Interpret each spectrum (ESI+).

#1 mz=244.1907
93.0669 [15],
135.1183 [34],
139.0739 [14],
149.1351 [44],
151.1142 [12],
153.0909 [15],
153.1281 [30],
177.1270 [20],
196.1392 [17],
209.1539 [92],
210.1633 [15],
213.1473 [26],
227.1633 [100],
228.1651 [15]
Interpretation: Composition C13H26NO3+; not identified further. RT 0.8 min.
Assigned peaks: 153.1281 C10H17O+ loss of C3H9NO2; 177.1270 C12H17O+ loss of CH9NO2; 209.1539 C13H21O2+ loss of H2O + NH3; 213.1473 C12H21O3+ loss of CH5N; 227.1633 C13H23O3+ loss of NH3

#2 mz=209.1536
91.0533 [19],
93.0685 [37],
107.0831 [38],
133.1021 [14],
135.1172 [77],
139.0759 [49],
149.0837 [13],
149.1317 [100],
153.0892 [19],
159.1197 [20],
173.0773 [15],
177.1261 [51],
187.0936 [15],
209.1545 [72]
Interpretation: Composition C13H21O2+; not identified further. RT 0.9 min.
Assigned peaks: 91.0533 C7H7+ loss of C6H14O2; 93.0685 C7H9+ loss of C6H12O2; 133.1021 C10H13+ loss of C3H8O2; 135.1172 C10H15+ loss of C3H6O2; 139.0759 C8H11O2+ loss of C5H10; 149.1317 C11H17+ loss of C2H4O2; 177.1261 C12H17O+ loss of CH4O; 209.1545 C13H21O2+ (precursor)
Candidates for C13H22O3 [M+H-H2O]+, with the chance of each: 24% Methyl dihydrojasmonate, CCCCCC1C(=O)CCC1CC(=O)OC; 76% not listed

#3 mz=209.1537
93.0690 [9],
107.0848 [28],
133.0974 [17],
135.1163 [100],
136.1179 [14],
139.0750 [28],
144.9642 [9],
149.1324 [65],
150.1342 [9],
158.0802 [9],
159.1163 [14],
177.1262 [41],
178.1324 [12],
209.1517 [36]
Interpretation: Composition C13H21O2+; not identified further. RT 1.5 min.
Assigned peaks: 93.0690 C7H9+ loss of C6H12O2; 107.0848 C8H11+ loss of C5H10O2; 135.1163 C10H15+ loss of C3H6O2; 139.0750 C8H11O2+ loss of C5H10; 149.1324 C11H17+ loss of C2H4O2; 159.1163 C12H15+ loss of CH6O2; 177.1262 C12H17O+ loss of CH4O; 209.1517 C13H21O2+ (precursor)

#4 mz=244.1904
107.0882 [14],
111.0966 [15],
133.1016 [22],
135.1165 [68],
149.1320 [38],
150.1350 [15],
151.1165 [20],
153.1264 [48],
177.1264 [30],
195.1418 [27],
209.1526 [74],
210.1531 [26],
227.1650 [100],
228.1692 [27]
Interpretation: Composition C13H26NO3+; not identified further. RT 2.6 min.
Assigned peaks: 133.1016 C10H13+ loss of C3H13NO3; 135.1165 C10H15+ loss of C3H11NO3; 149.1320 C11H17+ loss of C2H9NO3; 153.1264 C10H17O+ loss of C3H9NO2; 177.1264 C12H17O+ loss of CH9NO2; 209.1526 C13H21O2+ loss of H2O + NH3; 227.1650 C13H23O3+ loss of NH3
Candidates for C13H22O3 [M+NH4]+, with the chance of each: 9% Methyl dihydrojasmonate, CCCCCC1C(=O)CCC1CC(=O)OC; 4% methyl 2-(3-hydroxy-2-pentylcyclopent-2-en-1-yl)acetate, CCCCCC1=C(O)CCC1CC(=O)OC; 87% not listed

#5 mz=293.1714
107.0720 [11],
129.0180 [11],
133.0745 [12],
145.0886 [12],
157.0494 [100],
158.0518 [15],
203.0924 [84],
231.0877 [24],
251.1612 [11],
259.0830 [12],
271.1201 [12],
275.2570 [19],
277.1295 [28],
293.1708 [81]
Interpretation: Not annotated. RT 2.9 min.

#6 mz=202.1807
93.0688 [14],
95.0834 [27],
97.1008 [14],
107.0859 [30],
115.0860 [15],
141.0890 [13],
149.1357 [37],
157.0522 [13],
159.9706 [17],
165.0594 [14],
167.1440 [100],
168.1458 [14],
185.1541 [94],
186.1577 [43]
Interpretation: Composition C11H24NO2+; not identified further. RT 5.7 min.
Assigned peaks: 93.0688 C7H9+ loss of C4H15NO2; 97.1008 C7H13+ loss of C4H11NO2; 107.0859 C8H11+ loss of C3H13NO2; 167.1440 C11H19O+ loss of H2O + NH3; 185.1541 C11H21O2+ loss of NH3

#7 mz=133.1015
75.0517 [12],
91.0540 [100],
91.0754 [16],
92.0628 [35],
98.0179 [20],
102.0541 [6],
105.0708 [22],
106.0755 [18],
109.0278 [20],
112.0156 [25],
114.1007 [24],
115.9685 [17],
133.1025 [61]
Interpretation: Composition C10H13+; not identified further. RT 6.4 min.
Assigned peaks: 91.0540 C7H7+ loss of C3H6; 105.0708 C8H9+ loss of C2H4; 133.1025 C10H13+ (precursor)

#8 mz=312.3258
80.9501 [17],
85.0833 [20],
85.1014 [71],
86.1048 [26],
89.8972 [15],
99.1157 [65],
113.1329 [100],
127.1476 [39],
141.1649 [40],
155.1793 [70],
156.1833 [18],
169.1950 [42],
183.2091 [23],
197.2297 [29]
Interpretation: Composition C20H42NO+; not identified further. RT 8.9 min.
Assigned peaks: 85.1014 C6H13+; 99.1157 C7H15+; 113.1329 C8H17+ loss of C12H25NO; 127.1476 C9H19+ loss of C11H23NO; 141.1649 C10H21+ loss of C10H21NO; 155.1793 C11H23+ loss of C9H19NO; 169.1950 C12H25+ loss of C8H17NO; 183.2091 C13H27+ loss of C7H15NO

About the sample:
Organism listed for the study: Homo sapiens
MS platform: maXis
Study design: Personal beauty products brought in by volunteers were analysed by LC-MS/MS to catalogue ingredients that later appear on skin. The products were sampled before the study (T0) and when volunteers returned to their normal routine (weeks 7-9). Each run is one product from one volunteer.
Sample metadata: method: UPLC-Q-TOF maXis positive mode; material: personal beauty product
Study: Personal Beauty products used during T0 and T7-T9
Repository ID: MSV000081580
